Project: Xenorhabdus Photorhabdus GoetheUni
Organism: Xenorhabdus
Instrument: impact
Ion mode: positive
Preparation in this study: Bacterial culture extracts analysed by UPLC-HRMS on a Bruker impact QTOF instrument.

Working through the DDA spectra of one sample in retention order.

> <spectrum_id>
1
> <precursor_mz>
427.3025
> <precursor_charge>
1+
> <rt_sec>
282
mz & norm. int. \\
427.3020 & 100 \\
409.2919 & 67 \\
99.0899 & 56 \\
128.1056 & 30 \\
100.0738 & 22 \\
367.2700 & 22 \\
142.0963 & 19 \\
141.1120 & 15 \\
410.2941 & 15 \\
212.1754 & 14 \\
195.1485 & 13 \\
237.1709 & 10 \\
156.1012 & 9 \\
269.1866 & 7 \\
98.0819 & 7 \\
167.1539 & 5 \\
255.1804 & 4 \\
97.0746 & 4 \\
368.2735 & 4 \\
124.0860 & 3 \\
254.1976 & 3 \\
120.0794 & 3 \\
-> C20H38N6O4, [M+H]+: leupeptin or an isomer (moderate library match). CC(=O)NC(CC(C)C)C(=O)NC(CC(C)C)C(=O)NC(C=O)CCCN=C(N)N. (Carboxylic acids and derivatives)

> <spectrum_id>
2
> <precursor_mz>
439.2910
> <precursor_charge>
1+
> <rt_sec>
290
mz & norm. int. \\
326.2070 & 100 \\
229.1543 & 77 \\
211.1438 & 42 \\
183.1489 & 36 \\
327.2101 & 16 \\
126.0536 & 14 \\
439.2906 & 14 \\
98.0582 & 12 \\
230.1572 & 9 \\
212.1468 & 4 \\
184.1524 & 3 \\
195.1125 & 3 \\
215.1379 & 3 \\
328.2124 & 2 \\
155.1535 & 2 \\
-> Likely formula C22H38N4O5 ([M+H]+, ion C22H39N4O5+). Class: Polypeptides. Estimated probability 0.99.
Chance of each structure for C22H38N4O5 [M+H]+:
  CC(C)CC(N)C(=O)N1CCCC1C(=O)N1CCCC1C(=O)NC(CC(C)C)C(=O)O, p=9%
  CCC(C)C(N)C(=O)N1CCCC1C(=O)N1CCCC1C(=O)NC(CC(C)C)C(=O)O (in silico), p=7%
  CCC(C)C(NC(=O)C1CCCN1C(=O)C1CCCN1C(=O)C(N)CC(C)C)C(=O)O (in silico), p=4%
  CCC(C)C(N)C(=O)N1CCCC1C(=O)N1CCCC1C(=O)NC(C(=O)O)C(C)CC (in silico), p=4%
  not listed, p=76%

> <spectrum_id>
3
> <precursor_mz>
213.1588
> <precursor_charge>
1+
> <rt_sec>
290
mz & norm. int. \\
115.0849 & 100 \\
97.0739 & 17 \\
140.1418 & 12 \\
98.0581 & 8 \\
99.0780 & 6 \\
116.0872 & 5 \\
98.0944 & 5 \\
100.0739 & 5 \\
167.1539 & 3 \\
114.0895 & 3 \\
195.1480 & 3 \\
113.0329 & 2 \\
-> Ion formula C11H21N2O2+; adduct and structure open. Estimated probability 1.00.

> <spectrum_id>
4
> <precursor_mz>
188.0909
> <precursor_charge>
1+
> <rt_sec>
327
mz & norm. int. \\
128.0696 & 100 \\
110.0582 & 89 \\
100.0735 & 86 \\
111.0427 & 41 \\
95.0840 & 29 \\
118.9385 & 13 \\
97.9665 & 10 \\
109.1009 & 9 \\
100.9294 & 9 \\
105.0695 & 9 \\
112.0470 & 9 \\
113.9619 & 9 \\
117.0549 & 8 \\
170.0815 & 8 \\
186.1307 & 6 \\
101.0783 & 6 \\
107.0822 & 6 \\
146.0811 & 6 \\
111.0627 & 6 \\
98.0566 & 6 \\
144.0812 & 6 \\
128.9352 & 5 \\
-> Ion formula C8H14NO4+; adduct and structure open. Estimated probability 1.00.

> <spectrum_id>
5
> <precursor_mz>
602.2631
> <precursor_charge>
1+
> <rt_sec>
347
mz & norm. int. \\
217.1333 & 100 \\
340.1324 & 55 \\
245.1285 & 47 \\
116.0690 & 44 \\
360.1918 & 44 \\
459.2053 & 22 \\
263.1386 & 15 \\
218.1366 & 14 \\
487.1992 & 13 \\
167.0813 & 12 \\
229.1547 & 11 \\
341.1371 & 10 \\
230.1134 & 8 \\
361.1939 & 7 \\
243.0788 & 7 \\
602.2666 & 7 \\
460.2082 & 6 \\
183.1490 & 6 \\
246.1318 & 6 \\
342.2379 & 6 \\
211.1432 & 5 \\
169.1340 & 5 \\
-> Likely formula C29H39N5O7S ([M+H]+, ion C29H40N5O7S+). Estimated probability 0.96.
Chance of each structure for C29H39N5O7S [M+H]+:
  CSCCC(NC(=O)C1CCC(=O)N1)C(=O)N1CCCC1C(=O)NC(Cc1ccccc1)C(=O)N1CCCC1C(=O)O (in silico), p=22%
  not listed, p=78%

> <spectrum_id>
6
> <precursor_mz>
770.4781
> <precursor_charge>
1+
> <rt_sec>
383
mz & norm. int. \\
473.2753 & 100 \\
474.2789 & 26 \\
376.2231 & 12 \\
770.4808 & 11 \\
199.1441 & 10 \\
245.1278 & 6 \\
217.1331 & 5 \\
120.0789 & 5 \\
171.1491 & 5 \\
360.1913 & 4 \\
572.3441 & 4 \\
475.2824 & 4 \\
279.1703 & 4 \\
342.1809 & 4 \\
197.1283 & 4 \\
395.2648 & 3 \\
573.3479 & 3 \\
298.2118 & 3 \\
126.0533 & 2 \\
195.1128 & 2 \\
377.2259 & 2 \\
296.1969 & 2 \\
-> Likely formula C40H63N7O8 ([M+H]+, ion C40H64N7O8+). Class: Polypeptides. Estimated probability 0.96.
Chance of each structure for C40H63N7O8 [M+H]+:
  CC(C)CC(NC(=O)C(Cc1ccccc1)NC(=O)C1CCCN1C(=O)C1CCCN1C(=O)C(NC(=O)C(NC(=O)C(N)C(C)C)C(C)C)C(C)C)C(=O)O (in silico), p=15%
  not listed, p=85%

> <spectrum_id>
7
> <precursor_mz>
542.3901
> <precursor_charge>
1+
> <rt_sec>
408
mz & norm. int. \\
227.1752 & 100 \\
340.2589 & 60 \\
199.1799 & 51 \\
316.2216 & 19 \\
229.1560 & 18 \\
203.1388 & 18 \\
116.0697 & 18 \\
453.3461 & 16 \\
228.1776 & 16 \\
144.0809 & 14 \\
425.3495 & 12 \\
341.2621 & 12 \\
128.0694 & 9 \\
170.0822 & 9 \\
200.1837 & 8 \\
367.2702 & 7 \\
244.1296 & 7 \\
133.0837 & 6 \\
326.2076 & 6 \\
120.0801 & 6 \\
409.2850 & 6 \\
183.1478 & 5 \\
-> Likely formula C27H51N5O6 ([M+H]+, ion C27H52N5O6+). Estimated probability 0.93.

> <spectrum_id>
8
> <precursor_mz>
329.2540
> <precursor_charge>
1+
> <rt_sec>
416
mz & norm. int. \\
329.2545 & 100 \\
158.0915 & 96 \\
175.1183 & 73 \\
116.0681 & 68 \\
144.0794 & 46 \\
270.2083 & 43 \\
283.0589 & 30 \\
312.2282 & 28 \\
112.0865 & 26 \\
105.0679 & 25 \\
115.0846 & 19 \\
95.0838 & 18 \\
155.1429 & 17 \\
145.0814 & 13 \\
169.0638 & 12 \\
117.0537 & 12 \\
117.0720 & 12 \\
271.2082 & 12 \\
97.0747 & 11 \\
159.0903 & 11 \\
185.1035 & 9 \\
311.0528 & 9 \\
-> Formula C16H32N4O3, ion [M+H]+. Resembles C10:0 N-Acyl Arginine (CCCCCCCCCC(=O)NC(CCCN=C(N)N)C(=O)O) but not peak for peak; possibly an isomer.

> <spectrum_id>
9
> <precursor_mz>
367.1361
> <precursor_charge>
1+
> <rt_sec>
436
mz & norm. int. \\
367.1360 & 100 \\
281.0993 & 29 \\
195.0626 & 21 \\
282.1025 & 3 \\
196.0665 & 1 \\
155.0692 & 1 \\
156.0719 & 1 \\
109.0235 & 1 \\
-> Ion formula C16H24NaO8+; adduct and structure open. Estimated probability 0.97.

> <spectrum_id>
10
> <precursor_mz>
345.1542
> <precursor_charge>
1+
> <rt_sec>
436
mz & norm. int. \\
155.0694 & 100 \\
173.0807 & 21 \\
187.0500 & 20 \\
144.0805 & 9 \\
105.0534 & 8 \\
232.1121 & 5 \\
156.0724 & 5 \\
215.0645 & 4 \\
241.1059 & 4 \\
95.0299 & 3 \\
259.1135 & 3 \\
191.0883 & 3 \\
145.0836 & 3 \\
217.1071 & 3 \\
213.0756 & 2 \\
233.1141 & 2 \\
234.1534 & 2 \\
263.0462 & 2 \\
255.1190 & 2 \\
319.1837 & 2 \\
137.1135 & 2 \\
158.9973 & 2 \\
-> Ion formula C16H25O8+; adduct and structure open. This ion alone may not settle the call. Estimated probability 0.95.

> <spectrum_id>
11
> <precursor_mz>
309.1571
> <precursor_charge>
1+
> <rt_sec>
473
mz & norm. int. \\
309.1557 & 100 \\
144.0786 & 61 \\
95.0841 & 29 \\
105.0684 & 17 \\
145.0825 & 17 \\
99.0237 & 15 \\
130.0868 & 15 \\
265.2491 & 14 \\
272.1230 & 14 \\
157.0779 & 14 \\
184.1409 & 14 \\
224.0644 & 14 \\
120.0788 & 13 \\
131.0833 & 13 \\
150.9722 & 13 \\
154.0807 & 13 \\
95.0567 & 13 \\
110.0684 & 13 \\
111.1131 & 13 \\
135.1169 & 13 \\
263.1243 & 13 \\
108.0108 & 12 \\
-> Likely formula C17H22N2O2 ([M+Na]+, ion C17H22N2NaO2+). Class: Indoles and derivatives. This ion alone may not settle the call. Estimated probability 0.92.

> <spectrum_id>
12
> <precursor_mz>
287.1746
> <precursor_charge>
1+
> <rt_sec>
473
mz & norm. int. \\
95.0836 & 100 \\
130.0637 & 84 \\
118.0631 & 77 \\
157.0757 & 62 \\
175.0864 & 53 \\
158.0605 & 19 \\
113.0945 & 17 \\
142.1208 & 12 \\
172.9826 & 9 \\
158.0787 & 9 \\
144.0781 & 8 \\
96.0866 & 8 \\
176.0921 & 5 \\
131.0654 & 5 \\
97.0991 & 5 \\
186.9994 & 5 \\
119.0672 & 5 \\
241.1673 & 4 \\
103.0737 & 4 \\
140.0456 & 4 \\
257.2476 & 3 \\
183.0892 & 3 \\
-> Likely formula C17H22N2O2 ([M+H]+, ion C17H23N2O2+). Class: Indoles and derivatives. Estimated probability 0.98.

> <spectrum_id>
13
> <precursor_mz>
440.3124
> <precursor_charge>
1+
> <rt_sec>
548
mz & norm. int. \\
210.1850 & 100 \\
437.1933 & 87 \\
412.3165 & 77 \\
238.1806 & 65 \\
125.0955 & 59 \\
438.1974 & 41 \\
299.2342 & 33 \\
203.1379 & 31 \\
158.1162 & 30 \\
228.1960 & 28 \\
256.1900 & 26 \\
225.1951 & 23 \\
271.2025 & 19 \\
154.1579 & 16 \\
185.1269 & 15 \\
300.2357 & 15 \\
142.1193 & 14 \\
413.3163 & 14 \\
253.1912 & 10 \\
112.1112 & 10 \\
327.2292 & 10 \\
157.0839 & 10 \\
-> Likely formula C23H41N3O5 ([M+H]+, ion C23H42N3O5+). Class: Peptidomimetics. Estimated probability 0.98.

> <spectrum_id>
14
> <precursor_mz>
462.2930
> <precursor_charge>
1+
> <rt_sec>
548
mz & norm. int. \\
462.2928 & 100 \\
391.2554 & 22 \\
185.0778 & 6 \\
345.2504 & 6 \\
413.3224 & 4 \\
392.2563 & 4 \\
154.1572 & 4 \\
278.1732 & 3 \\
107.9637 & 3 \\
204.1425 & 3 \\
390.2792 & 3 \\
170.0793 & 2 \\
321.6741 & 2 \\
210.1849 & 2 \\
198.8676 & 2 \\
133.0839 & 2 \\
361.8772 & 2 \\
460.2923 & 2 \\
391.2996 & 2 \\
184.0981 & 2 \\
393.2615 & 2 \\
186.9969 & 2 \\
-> Likely formula C23H41N3O5 ([M+Na]+, ion C23H41N3NaO5+). Class: Peptidomimetics. This ion alone may not settle the call. Estimated probability 0.93.

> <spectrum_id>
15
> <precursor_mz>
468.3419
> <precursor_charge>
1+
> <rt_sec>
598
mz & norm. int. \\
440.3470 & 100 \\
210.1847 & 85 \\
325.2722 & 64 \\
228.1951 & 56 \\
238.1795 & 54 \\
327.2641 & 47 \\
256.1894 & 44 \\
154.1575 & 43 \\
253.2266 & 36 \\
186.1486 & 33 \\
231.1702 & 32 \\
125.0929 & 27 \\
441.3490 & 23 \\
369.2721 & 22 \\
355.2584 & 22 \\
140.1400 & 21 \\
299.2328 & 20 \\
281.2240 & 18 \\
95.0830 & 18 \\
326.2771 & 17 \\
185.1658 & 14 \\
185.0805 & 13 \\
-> [M+H]+ of Xefoampeptide D (C25H45N3O5); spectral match. C1(=O)CC(CCCC)OC(=O)C(C(C)(C)C)NC(=O)C(CC(C)C)NC(=O)C(CC(C)C)N1 Stereochemistry is not determined. (Organic acids and derivatives > Peptidomimetics)

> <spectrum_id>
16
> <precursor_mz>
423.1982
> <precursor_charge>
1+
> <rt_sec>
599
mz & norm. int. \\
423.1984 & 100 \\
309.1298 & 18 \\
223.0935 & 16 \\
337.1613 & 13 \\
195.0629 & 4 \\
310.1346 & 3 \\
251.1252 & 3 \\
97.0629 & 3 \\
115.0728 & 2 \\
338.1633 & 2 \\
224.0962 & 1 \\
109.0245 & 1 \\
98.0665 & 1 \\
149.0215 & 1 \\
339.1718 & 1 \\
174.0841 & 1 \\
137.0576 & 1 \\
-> Ion formula C20H32NaO8+; adduct and structure open. Class: Carboxylic acids and derivatives. Estimated probability 0.95.

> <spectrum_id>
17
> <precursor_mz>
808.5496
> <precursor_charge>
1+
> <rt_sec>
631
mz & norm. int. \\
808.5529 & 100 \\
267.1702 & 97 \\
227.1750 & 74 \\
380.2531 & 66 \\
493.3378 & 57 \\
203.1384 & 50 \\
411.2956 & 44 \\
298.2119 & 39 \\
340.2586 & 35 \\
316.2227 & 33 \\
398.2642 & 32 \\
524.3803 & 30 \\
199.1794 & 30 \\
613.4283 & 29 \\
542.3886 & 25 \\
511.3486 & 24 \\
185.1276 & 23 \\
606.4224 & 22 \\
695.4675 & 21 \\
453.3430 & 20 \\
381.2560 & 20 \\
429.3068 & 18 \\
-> [M+H]+ of taxlllaid A (C41H73N7O9); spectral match. CC(C)CCCC(=O)NC1C(=O)NC(C)C(=O)NC(CC(C)C)C(=O)NC(CC(C)C)C(=O)NC(CC(C)C)C(=O)NC(CC(C)C)C(O)=NC(C)C(=O)OC1C Stereochemistry is not determined. Compound class: Organic acids and derivatives / Peptidomimetics.

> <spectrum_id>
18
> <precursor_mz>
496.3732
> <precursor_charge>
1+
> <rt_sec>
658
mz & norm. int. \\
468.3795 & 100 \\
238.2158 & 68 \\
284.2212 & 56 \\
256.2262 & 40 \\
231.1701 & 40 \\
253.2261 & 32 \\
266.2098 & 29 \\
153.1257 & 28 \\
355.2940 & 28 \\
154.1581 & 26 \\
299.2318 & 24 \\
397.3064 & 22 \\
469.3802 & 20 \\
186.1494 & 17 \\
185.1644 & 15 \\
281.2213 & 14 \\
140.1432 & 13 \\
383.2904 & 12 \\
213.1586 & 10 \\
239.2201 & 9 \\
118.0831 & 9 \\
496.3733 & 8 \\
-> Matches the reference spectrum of Xefoampeptide B. Formula C27H49N3O5, ion [M+H]+, structure CCCCCCCC1CC(=O)NC(CC(C)C)C(=O)NC(CC(C)C)C(=O)NC(C(C)C)C(=O)O1. Regioisomers cannot be ruled out by MS2. Class: Organic acids and derivatives / Peptidomimetics.

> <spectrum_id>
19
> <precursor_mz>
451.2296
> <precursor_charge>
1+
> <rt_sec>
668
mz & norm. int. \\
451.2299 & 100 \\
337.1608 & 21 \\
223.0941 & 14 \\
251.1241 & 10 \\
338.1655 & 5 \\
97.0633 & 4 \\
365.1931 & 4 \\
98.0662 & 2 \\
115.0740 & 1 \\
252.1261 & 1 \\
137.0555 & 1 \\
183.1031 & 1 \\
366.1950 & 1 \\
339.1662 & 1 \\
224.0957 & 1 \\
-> Likely formula C22H36O8 ([M+Na]+, ion C22H36NaO8+). Estimated probability 0.95.

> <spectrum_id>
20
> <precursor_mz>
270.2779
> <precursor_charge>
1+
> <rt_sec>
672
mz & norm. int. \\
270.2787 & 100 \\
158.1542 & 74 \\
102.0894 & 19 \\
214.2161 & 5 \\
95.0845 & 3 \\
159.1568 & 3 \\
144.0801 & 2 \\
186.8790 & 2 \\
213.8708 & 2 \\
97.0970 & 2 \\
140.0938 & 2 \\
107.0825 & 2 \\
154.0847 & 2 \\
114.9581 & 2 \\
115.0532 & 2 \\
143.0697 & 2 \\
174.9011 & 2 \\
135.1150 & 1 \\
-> Likely formula C17H35NO ([M+H]+, ion C17H36NO+). Estimated probability 0.93.
Chance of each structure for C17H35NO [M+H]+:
  N-octylnonanamide, CCCCCCCCNC(=O)CCCCCCCC, p=14%
  N-(2-ethylhexyl)-3,5,5-trimethylhexanamide, CCCCC(CC)CNC(=O)CC(C)CC(C)(C)C, p=9%
  7-methyl-N-octyloctanamide, CCCCCCCCNC(=O)CCCCCC(C)C, p=6%
  not listed, p=71%
